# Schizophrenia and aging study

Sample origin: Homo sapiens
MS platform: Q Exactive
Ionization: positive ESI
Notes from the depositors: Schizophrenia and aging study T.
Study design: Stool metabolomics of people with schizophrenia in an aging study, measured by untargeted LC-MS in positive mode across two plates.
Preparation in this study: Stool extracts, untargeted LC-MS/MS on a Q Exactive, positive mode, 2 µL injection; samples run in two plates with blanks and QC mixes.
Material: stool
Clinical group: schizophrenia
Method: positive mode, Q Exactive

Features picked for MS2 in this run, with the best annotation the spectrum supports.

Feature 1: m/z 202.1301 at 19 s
{"productMz": [70.0654,100.0505,102.0914,112.0870,113.0822,132.0770,157.0721,170.1037,179.9907,202.1303], "intensity": [38,18,15,14,24,18,13,32,18,100], "ion": ["C4H8N+","C3H6N3O+","C5H12NO+","C5H10N3+ loss of C2H6N2O2","C4H9N4+ loss of C3H7NO2","C4H10N3O2+ loss of C3H6N2","C5H9N4O2+ loss of C2H7N","C6H12N5O+ loss of CH4O","","C7H16N5O2+ (precursor)"]}
What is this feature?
The ion is C7H16N5O2+. Another ion of the same compound would help confirm this.

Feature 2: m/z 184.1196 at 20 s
{"productMz": [71.0606,86.0713,113.0822,113.9638,114.0663,138.0552,139.0618,140.0934,149.0710,184.1196], "intensity": [14,4,23,4,46,4,14,12,4,100], "ion": ["C3H7N2+","C3H8N3+ loss of C4H6N2O","C4H9N4+ loss of C3H5NO","","C4H8N3O+ loss of C3H6N2","","C5H7N4O+ loss of C2H7N","C5H10N5+ loss of C2H4O","","C7H14N5O+ (precursor)"]}
Annotation?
C7H14N5O+; most likely C7H13N5O as [M+H]+. No structure assigned.

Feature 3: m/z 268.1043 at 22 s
{"productMz": [136.0620,137.0460,152.0568,153.0601], "intensity": [32,100,77,4], "ion": ["C5H6N5+","C5H5N4O+","C5H6N5O+",""]}
Identity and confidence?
C10H14N5O4+; most likely C10H13N5O4 as [M+H]+. No structure assigned. Class: Purine nucleosides.
Candidates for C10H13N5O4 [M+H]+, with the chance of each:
- 14% 2'-Deoxyguanosine, N=c1nc(O)c2ncn(C3CC(O)C(CO)O3)c2[nH]1
- 86% not listed

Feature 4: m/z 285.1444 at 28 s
{"productMz": [116.0708,130.1090,197.0925,198.0957,211.1077,226.1314,241.0817,269.1129,270.1210,285.1444], "intensity": [4,3,25,3,2,11,15,4,17,100], "ion": ["","","C9H13N2O3+ loss of C4H8O2","","","C11H18N2O3+•","C10H13N2O5+ loss of C3H8","","C12H18N2O5+•","C13H21N2O5+ (precursor)"]}
Annotation?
C13H20N2O5, [M+H]+: Palythene or an isomer (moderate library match). CC=CNC1=C(OC)C(=NCC(=O)O)CC(O)(CO)C1 Could also be CCC=NC1=C(OC)C(=NCC(=O)O)CC(O)(CO)C1.

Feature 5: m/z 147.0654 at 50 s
{"productMz": [55.0547,83.0493,84.0445,97.0077,101.0598,102.0550,111.0442,129.0549,130.0502,130.9667], "intensity": [33,23,44,10,100,17,44,23,13,16], "ion": ["C4H7+ loss of C2H4O4","C5H7O+ loss of CH2O2 + H2O","","","C5H9O2+ loss of CH2O2","","C6H7O2+ loss of 2 H2O","C6H9O3+ loss of H2O","",""]}
Which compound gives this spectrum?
The ion is C6H11O4+. Another ion of the same compound would help confirm this.
